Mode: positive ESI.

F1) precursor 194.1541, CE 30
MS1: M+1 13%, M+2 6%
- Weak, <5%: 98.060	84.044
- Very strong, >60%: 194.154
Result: Composition C12H20NO+; not identified further. RT = 12.4 min.
Peak formulas, by exact mass: m/z 84.044 C4H6NO+; m/z 98.060 C5H8NO+ loss of C7H12; m/z 194.154 precursor

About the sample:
Organism or sample type: Homo sapiens
Mass spectrometer: Thermo Q Exactive HF hybrid Orbitrap
Study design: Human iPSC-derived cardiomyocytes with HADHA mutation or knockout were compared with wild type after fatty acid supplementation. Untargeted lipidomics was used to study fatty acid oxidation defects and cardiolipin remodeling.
Treatment: fatty acid supplementation
Time: 6 days
Method: reversed phase C18, positive mode
Genotype: HADHA knockout
Material: iPSC-derived cardiomyocytes
Mass range: lowmz
Project: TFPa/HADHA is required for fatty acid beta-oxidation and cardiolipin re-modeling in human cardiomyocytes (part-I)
